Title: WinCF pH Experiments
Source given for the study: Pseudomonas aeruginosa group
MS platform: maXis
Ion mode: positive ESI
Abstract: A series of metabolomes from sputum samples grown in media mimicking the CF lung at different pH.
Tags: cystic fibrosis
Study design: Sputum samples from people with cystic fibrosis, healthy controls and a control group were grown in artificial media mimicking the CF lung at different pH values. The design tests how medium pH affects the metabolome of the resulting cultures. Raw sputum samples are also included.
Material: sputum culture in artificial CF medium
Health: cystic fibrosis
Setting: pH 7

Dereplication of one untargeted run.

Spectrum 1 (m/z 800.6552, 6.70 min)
(184.0720 999)
(264.2695 298) C18H34N+
(602.5877 244) C40H76NO2+
(620.5997 158) C40H78NO3+
(622.6122 138) C40H80NO3+
(318.8079 128)
(580.8643 128)
(317.2021 126)
(359.1325 126)
(86.0946 120)
(520.4031 119)
(541.1013 115)
(527.0903 111)
(604.9479 110)
Assignment: Lipid: PC O-38:2 (C46H90NO7P, [M+H]+). Only the total of carbons and double bonds is known.

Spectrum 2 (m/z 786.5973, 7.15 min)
(184.0739 999)
(227.1986 186)
(604.5963 99)
(603.5446 91) C36H76O4P+
(605.5544 91)
(185.0862 77)
(183.9914 76)
(216.1301 70)
(284.2398 70)
(605.6426 70)
(265.2478 69)
(169.0647 68) C12H9O+
(533.8710 68)
(86.0947 64)
Assignment: [M+H]+ of PC 36:2, C44H84NO8P (rule-based lipid annotation).

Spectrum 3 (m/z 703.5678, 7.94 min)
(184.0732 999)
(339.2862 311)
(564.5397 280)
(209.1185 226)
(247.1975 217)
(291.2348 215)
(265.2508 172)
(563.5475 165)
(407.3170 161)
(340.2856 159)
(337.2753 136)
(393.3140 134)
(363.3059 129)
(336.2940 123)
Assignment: No annotation.

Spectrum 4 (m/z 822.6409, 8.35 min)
(184.0740 999)
(185.0744 152)
(264.2708 124)
(822.6431 106) C48H89NO7P+ precursor
(565.5496 77)
(635.6163 66)
(646.6129 66) C42H80NO3+
(267.9967 61)
(283.9983 61)
(91.8863 60)
(204.0843 60)
(662.6373 60)
(766.5476 59)
(518.8984 58)
Assignment: ether phosphatidylcholine; PC O-40:5; C48H88NO7P; [M+H]+. Only the total of carbons and double bonds is known.

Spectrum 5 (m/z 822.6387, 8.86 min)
(184.0733 999)
(822.6324 197) C48H89NO7P+ precursor
(185.0785 188)
(634.5990 94)
(155.0861 64) C12H11+
(185.1001 64)
(305.9902 62)
(766.5695 59) C44H81NO7P+
(186.0750 57)
(291.2260 54)
(205.1393 53)
(250.2910 52)
(226.9610 51)
(264.2696 51) C18H34N+
Assignment: Level 3: PC O-40:5 | C48H88NO7P | [M+H]+. Sum composition; the individual chains are not resolved.

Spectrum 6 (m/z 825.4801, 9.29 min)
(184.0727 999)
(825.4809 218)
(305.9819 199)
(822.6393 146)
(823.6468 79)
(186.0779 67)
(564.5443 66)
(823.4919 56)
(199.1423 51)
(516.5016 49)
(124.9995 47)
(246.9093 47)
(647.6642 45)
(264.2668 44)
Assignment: Not annotated.

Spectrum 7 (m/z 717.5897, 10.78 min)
(184.0727 999)
(607.3915 692)
(663.4556 504)
(551.3275 385)
(495.2649 264)
(577.5170 161)
(575.5030 149)
(576.5045 87)
(185.0758 80)
(439.2058 64)
(95.0845 51) C7H11+
(282.2758 44)
(123.8409 44)
(219.0798 42)
Assignment: Level 3: SM 35:1;O2 | C40H81N2O6P | [M+H]+. Only the total of carbons and double bonds is known.

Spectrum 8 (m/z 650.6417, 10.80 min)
(264.2691 999) C18H34N+
(648.4585 387)
(282.2786 300) C18H36NO+
(632.6291 248) C42H82NO2+
(265.2688 201)
(647.4573 190)
(109.1041 188)
(264.3105 175)
(82.0757 154)
(284.3145 152)
(489.5012 145) C34H65O+
(350.2481 141)
(310.3131 135)
(140.0873 133)
Assignment: [M+H]+ of Cer 18:1;O2/24:0, C42H83NO3 (rule-based lipid annotation). Double-bond positions are not determined.
